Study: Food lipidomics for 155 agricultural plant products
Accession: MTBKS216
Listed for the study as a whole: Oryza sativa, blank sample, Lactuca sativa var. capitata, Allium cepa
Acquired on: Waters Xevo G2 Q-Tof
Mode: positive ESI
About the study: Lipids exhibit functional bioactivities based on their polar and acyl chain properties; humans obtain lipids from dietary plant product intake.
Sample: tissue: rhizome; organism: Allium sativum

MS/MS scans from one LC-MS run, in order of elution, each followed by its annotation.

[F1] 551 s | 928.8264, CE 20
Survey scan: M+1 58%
strong (>30%): 599.4734 599.5039 [C39H67O4+] 600.5042 631.5599 632.5698 [C41H76O4+•]
medium (5-30%): 633.5802 [C41H77O4+] 911.8026 [C59H107O6+ loss of NH3] 912.8286 913.7960 928.8334 [C59H110NO6+ precursor]
What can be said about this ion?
Lipid: TG 56:4 (C59H106O6, [M+NH4]+).

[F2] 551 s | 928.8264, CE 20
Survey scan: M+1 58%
strong (>30%): 599.5057 [C39H67O4+] 631.5623 [C41H75O4+]
medium (5-30%): 207.2134 263.2366 [C18H31O+] 600.4924 600.5211 [C35H70NO6+] 629.5411 [C40H71NO4+•] 632.5726 [C41H76O4+•] 911.7779 928.8367 [C59H110NO6+ precursor]
Annotation?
Lipid: TG 56:4 (C59H106O6, [M+NH4]+).

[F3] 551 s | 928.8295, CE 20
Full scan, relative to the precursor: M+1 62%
strong (>30%): 599.5041 [C39H67O4+] 600.5048 631.5698 [C41H75O4+]
medium (5-30%): 319.2640 [C21H35O2+] 632.5649 [C40H74NO4+] 633.5634 911.8042 [C59H107O6+ loss of NH3] 928.8328 [C59H110NO6+ precursor]
weak (<5%): 163.1507 633.5983
Best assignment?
The ion is C59H110NO6+. Class: Glycerolipids.

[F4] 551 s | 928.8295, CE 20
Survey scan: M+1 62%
strong (>30%): 599.5001 [C39H67O4+] 631.5672 [C41H75O4+] 632.5690 928.8359 [C59H110NO6+ precursor]
medium (5-30%): 600.4973 [C38H66NO4+] 600.5250 629.5444 633.5795 [C41H77O4+] 911.8116 [C59H107O6+ loss of NH3] 912.8174 [C59H108O6+•]
Annotation?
Level 3: TG 56:4 | C59H106O6 | [M+NH4]+.

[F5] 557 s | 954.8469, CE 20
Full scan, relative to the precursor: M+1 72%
strong (>30%): 597.4893 [C39H65O4+] 598.4935 [C39H66O4+•] 657.5760 659.5965 [C43H79O4+] 660.5837 954.8500 [C61H112NO6+ precursor]
medium (5-30%): 261.2259 658.5820 662.6361 [C47H82O+•] 937.8242 [C61H109O6+ loss of NH3]
What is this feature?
Lipid: TG 58:5 (C61H108O6, [M+NH4]+).

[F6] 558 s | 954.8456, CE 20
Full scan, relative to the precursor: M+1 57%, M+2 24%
strong (>30%): 597.4790 [C38H63NO4+•] 598.4839 657.5810 [C43H77O4+] 659.5866 [C42H77NO4+•] 660.5861 954.8513 [C61H112NO6+ precursor]
medium (5-30%): 658.5991 [C39H80NO6+] 659.7318 937.8234 [C61H109O6+ loss of NH3] 938.8134 [C60H108NO6+ loss of CH4]
Annotation?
The ion is C61H112NO6+.

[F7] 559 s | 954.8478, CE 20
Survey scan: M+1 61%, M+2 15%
strong (>30%): 596.5693 597.4843 [C39H65O4+] 598.4832 [C38H64NO4+] 657.5781 [C43H77O4+] 658.5803 [C42H76NO4+] 659.5830 [C42H77NO4+•] 660.5979 954.8408 [C61H112NO6+ precursor]
medium (5-30%): 598.5184 [C39H68NO3+] 662.4409
What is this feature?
The ion is C61H112NO6+. Class: Glycerolipids.

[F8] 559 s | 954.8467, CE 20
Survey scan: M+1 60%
strong (>30%): 597.4843 [C39H65O4+] 657.5847 [C43H77O4+] 659.5925 [C43H79O4+]
medium (5-30%): 597.5063 [C36H69O6+] 598.4659 598.4988 [C39H66O4+•] 658.5867 660.5936 661.5898 938.8207 [C60H108NO6+ loss of CH4]
Annotation?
The ion is C61H112NO6+. Class: Glycerolipids.

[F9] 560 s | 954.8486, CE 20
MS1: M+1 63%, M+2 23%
strong (>30%): 597.4871 [C39H65O4+] 598.5016 [C35H68NO6+] 657.5773 [C43H77O4+] 659.5995 [C43H79O4+] 660.5756 660.6110 [C39H82NO6+] 937.8279 [C61H109O6+ loss of NH3] 954.8540 [C61H112NO6+ precursor]
medium (5-30%): 938.8506 939.8390
Which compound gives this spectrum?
The ion is C61H112NO6+. Class: Glycerolipids.

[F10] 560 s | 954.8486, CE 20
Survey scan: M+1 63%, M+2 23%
strong (>30%): 597.4870 [C39H65O4+] 598.4942 [C39H66O4+•] 657.5795 [C43H77O4+] 659.5958 [C43H79O4+] 954.8368
medium (5-30%): 447.3409 597.6359 [C43H81+] 658.5698 660.5894 [C42H78NO4+] 661.5948
What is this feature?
The ion is C61H112NO6+. Class: Glycerolipids.

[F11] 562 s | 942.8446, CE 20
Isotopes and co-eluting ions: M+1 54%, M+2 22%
strong (>30%): 599.5049 [C39H67O4+] 600.5076 [C39H68O4+•] 645.5829 [C42H77O4+] 646.5812 [C41H76NO4+] 942.8416 [C60H112NO6+ precursor]
medium (5-30%): 263.2347 337.2693 647.5905 925.8260 [C60H109O6+ loss of NH3]
weak (<5%): 926.8161
What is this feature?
The ion is C60H112NO6+.

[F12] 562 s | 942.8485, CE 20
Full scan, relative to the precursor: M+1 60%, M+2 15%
strong (>30%): 599.5002 [C39H67O4+] 600.5057 645.5790 [C42H77O4+] 646.5774 [C41H76NO4+] 942.8455 [C60H112NO6+ precursor]
medium (5-30%): 263.2462 600.4746 601.5134 647.5912 925.8142
What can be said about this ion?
The ion is C60H112NO6+. Class: Glycerolipids.

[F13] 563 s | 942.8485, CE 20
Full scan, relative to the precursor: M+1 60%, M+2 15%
strong (>30%): 599.5015 [C39H67O4+] 600.5076 645.5809 [C42H77O4+] 646.5806 [C41H76NO4+] 942.8456 [C60H112NO6+ precursor]
medium (5-30%): 647.5806 647.6052 925.8168 [C60H109O6+ loss of NH3] 926.8024 927.8323
Annotation?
The ion is C60H112NO6+. Class: Glycerolipids.

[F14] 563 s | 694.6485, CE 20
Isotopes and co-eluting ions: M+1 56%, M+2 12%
strong (>30%): 397.3835 [C29H49+] 398.3852
medium (5-30%): 135.1178 [C10H15+] 147.1150 149.1371 161.1313 [C12H17+] 203.1737 215.1750 243.2073 257.2279 [C19H29+]
What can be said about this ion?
SE 29:1/18:2, CCCCCC=CCC=CCCCCCCCC(=O)OC1CCC2(C)C(=CCC3C2CCC2(C)C(C(C)CCC(CC)C(C)C)CCC32)C1 or a close isomer (C47H80O2, [M+NH4]+). Class: Steroids and steroid derivatives.
Ranked candidates for C47H80O2 [M+NH4]+: SE 29:1/18:2, CCCCCC=CCC=CCCCCCCCC(=O)OC1CCC2(C)C(=CCC3C2CCC2(C)C(C(C)CCC(CC)C(C)C)CCC32)C1 (0.50); not listed (0.50)

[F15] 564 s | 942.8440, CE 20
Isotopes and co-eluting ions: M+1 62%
strong (>30%): 599.5013 [C39H67O4+] 600.4935 645.5806 [C42H77O4+]
medium (5-30%): 646.5702 646.6005 [C38H80NO6+] 647.6022 [C42H79O4+] 925.8185 [C60H109O6+ loss of NH3] 926.8301 942.8494 [C60H112NO6+ precursor]
weak (<5%): 643.5799
What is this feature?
Lipid: TG 57:4 (C60H108O6, [M+NH4]+).

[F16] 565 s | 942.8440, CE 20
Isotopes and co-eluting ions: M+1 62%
strong (>30%): 599.4982 645.5776 [C42H77O4+] 942.8367
medium (5-30%): 599.4641 600.4946 [C38H66NO4+] 600.5189 [C35H70NO6+] 646.5822 647.5679 925.8244 [C60H109O6+ loss of NH3] 926.7970
What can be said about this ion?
Lipid: TG 57:4 (C60H108O6, [M+NH4]+). Sum composition; the individual chains are not resolved.

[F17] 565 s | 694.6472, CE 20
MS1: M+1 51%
strong (>30%): 397.3800 [C29H49+] 398.3890 [C29H50+•]
medium (5-30%): 135.1163 [C10H15+] 147.1146 148.1149 149.1275 161.1323 [C12H17+] 315.3133 415.0114
weak (<5%): 175.1444
What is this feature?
SE 29:1/18:2, CCCCCC=CCC=CCCCCCCCC(=O)OC1CCC2(C)C(=CCC3C2CCC2(C)C(C(C)CCC(CC)C(C)C)CCC32)C1 or a close isomer (C47H80O2, [M+NH4]+).
Ranked candidates for C47H80O2 [M+NH4]+: SE 29:1/18:2, CCCCCC=CCC=CCCCCCCCC(=O)OC1CCC2(C)C(=CCC3C2CCC2(C)C(C(C)CCC(CC)C(C)C)CCC32)C1 (0.50); not listed (0.50)

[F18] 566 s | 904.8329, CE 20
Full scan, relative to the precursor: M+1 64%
strong (>30%): 575.5027 [C37H67O4+] 576.5059 607.5629 [C39H75O4+] 608.5602 [C38H74NO4+] 631.5628 [C41H75O4+] 632.5605 [C40H74NO4+]
medium (5-30%): 263.2350 [C18H31O+] 370.2459 603.5314 [C39H71O4+] 904.8400 [C57H110NO6+ precursor]
Which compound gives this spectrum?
The ion is C57H110NO6+. Class: Glycerolipids.

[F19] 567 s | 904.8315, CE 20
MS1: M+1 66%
strong (>30%): 575.4985 607.5667 [C39H75O4+] 608.5679 631.5424 631.5657 [C41H75O4+] 632.5548
medium (5-30%): 576.4844 576.5200 [C33H70NO6+] 633.5635 904.8359 [C57H110NO6+ precursor]
What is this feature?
[M+NH4]+ of TG 54:2, C57H106O6 (rule-based lipid annotation).

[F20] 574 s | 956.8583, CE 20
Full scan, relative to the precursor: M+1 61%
strong (>30%): 599.5059 [C39H67O4+] 659.5984 [C43H79O4+] 660.6077 [C43H80O4+•]
medium (5-30%): 263.2262 600.4932 600.5142 [C39H68O4+•] 939.7903 939.8440 [C61H111O6+ loss of NH3] 956.8566 [C61H114NO6+ precursor]
weak (<5%): 175.1477 [C13H19+]
Which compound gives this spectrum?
triacylglycerol; TG 58:4; C61H110O6; [M+NH4]+.

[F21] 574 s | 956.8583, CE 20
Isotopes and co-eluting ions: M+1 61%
strong (>30%): 599.4991 [C39H67O4+] 659.5715 659.5982 [C43H79O4+] 660.5965 [C42H78NO4+]
medium (5-30%): 600.4887 600.5186 [C35H70NO6+] 659.4557 659.6373 [C44H83O3+] 661.5837 939.8591 [C61H113NO5+•]
Which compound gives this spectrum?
The ion is C61H114NO6+.

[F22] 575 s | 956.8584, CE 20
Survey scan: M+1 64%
strong (>30%): 599.5008 [C39H67O4+] 659.5974 [C43H79O4+] 660.5859 956.8643 [C61H114NO6+ precursor]
medium (5-30%): 600.4980 [C38H66NO4+] 601.4995 660.6200 661.5837 661.6145 [C43H81O4+] 940.8323 [C60H110NO6+ loss of CH4]
What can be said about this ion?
[M+NH4]+ of TG 58:4, C61H110O6 (rule-based lipid annotation).

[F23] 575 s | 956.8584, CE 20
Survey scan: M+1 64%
strong (>30%): 599.4870 [C38H65NO4+•] 599.5148 659.5977 [C43H79O4+] 660.5967 [C42H78NO4+] 956.8611 [C61H114NO6+ precursor]
medium (5-30%): 263.2313 600.5067 [C39H68O4+•] 661.6073 939.8580 940.8269 [C60H110NO6+ loss of CH4]
What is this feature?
The ion is C61H114NO6+. Class: Glycerolipids.

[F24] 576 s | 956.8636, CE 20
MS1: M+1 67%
strong (>30%): 599.5008 [C39H67O4+] 659.5955 [C43H79O4+] 660.6006 [C43H80O4+•]
medium (5-30%): 263.2376 [C18H31O+] 600.5049 660.4991 661.6124 [C43H81O4+] 939.8476 940.8257 956.8666 [C61H114NO6+ precursor]
Best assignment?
Level 3: TG 58:4 | C61H110O6 | [M+NH4]+. Only the total of carbons and double bonds is known.

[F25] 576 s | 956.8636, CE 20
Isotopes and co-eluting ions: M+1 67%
strong (>30%): 599.5009 [C39H67O4+] 659.5999 [C43H79O4+] 660.6035 956.8644 [C61H114NO6+ precursor]
medium (5-30%): 263.2387 [C18H31O+] 320.2610 600.5069 661.6050 939.8520 940.8377 [C60H110NO6+ loss of CH4]
Annotation?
Level 3: TG 58:4 | C61H110O6 | [M+NH4]+.

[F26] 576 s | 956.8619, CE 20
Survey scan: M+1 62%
strong (>30%): 599.4981 659.5959 [C43H79O4+] 660.5986
medium (5-30%): 263.2358 [C18H31O+] 599.5225 [C36H71O6+] 600.5016 661.6053 939.8362 [C61H111O6+ loss of NH3] 940.8464 956.8699 [C61H114NO6+ precursor]
What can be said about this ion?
The ion is C61H114NO6+. Class: Glycerolipids.

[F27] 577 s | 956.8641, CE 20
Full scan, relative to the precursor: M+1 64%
strong (>30%): 599.5049 [C39H67O4+] 600.5077 659.6006 [C43H79O4+] 660.6017 956.8633 [C61H114NO6+ precursor]
medium (5-30%): 601.5046 661.6118 [C43H81O4+] 939.8325 [C61H111O6+ loss of NH3] 940.8214 940.8651
Annotation?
Lipid: TG 58:4 (C61H110O6, [M+NH4]+).

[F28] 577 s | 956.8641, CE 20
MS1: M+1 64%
strong (>30%): 599.5004 [C39H67O4+] 659.5964 [C43H79O4+] 660.5988 956.8638 [C61H114NO6+ precursor]
medium (5-30%): 263.2316 600.4586 600.5066 661.5989 939.8122 940.8388 [C60H110NO6+ loss of CH4]
Annotation?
triacylglycerol; TG 58:4; C61H110O6; [M+NH4]+.

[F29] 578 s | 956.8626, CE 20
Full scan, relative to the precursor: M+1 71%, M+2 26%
strong (>30%): 599.5013 [C39H67O4+] 600.5072 659.5969 [C43H79O4+] 660.5982
medium (5-30%): 264.2375 657.5815 [C43H77O4+] 661.6039 939.8302 940.8630 956.8638 [C61H114NO6+ precursor]
Which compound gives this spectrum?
The ion is C61H114NO6+. Class: Glycerolipids.

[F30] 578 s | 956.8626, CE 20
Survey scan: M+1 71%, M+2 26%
strong (>30%): 599.5031 [C39H67O4+] 659.5914 660.6010 [C43H80O4+•] 956.8732 [C61H114NO6+ precursor]
medium (5-30%): 263.2338 600.5084 601.5032 660.5551 [C41H74NO5+] 661.6020 940.8455
Which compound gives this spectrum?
Level 3: TG 58:4 | C61H110O6 | [M+NH4]+.

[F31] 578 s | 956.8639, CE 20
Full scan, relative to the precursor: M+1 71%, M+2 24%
strong (>30%): 599.5010 [C39H67O4+] 600.5056 659.5938 [C43H79O4+] 660.6028 [C43H80O4+•] 956.8596 [C61H114NO6+ precursor]
medium (5-30%): 263.2383 [C18H31O+] 269.2046 661.6226 939.8465 940.8500
Best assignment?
Level 3: TG 58:4 | C61H110O6 | [M+NH4]+.

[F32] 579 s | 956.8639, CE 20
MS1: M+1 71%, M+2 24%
strong (>30%): 599.4954 [C38H65NO4+•] 659.5938 [C43H79O4+] 660.5928 [C42H78NO4+]
medium (5-30%): 600.5078 [C39H68O4+•] 657.5813 [C43H77O4+] 660.6255 [C43H82NO3+] 661.6033 [C42H79NO4+•] 939.8386 [C61H111O6+ loss of NH3] 941.8420 956.8625 [C61H114NO6+ precursor]
Annotation?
The ion is C61H114NO6+. Class: Glycerolipids.

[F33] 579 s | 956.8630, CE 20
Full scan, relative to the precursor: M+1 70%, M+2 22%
strong (>30%): 599.5035 [C39H67O4+] 659.5936 [C43H79O4+] 660.5981
medium (5-30%): 600.5104 [C39H68O4+•] 601.5094 661.5994 939.8343 [C61H111O6+ loss of NH3] 940.8615 941.8442 956.8659 [C61H114NO6+ precursor]
Annotation?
[M+NH4]+ of TG 58:4, C61H110O6 (rule-based lipid annotation).

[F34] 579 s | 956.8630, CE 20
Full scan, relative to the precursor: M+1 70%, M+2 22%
strong (>30%): 599.5023 [C39H67O4+] 659.5728 659.5983 [C43H79O4+] 660.5977 [C42H78NO4+] 956.8672 [C61H114NO6+ precursor]
medium (5-30%): 600.5073 661.6066 939.8192 939.8602 940.8240
Best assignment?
The ion is C61H114NO6+. Class: Glycerolipids.

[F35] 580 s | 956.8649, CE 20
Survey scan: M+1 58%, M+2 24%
strong (>30%): 599.5009 [C39H67O4+] 600.4995 [C38H66NO4+] 659.5936 [C43H79O4+] 660.5997
medium (5-30%): 657.5851 [C43H77O4+] 661.6102 [C43H81O4+] 939.8333 [C61H111O6+ loss of NH3] 956.8582 [C61H114NO6+ precursor]
weak (<5%): 263.2287 658.5690
What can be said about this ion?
The ion is C61H114NO6+.

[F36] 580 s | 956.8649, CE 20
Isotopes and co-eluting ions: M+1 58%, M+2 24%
strong (>30%): 599.5044 [C39H67O4+] 659.5970 [C43H79O4+] 660.6010 [C43H80O4+•]
medium (5-30%): 245.2240 600.5067 601.5331 661.6075 939.8448 [C61H111O6+ loss of NH3] 940.8340 [C60H110NO6+ loss of CH4] 956.8643 [C61H114NO6+ precursor]
Which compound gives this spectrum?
Level 3: TG 58:4 | C61H110O6 | [M+NH4]+.

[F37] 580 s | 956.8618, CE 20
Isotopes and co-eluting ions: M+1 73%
strong (>30%): 599.4998 [C39H67O4+] 600.5057 659.5977 [C43H79O4+] 660.5844 956.8618 [C61H114NO6+ precursor]
medium (5-30%): 601.5402 [C36H73O6+] 660.6177 [C39H82NO6+] 661.5939 939.8416 [C61H111O6+ loss of NH3] 940.8441
Annotation?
[M+NH4]+ of TG 58:4, C61H110O6 (rule-based lipid annotation).

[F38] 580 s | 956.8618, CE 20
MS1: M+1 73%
strong (>30%): 599.5071 [C39H67O4+] 600.5048 659.5978 [C43H79O4+] 660.5984
medium (5-30%): 122.0950 165.1334 175.1541 263.2365 [C18H31O+] 657.5858 [C43H77O4+] 661.6204
Annotation?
triacylglycerol; TG 58:4; C61H110O6; [M+NH4]+.
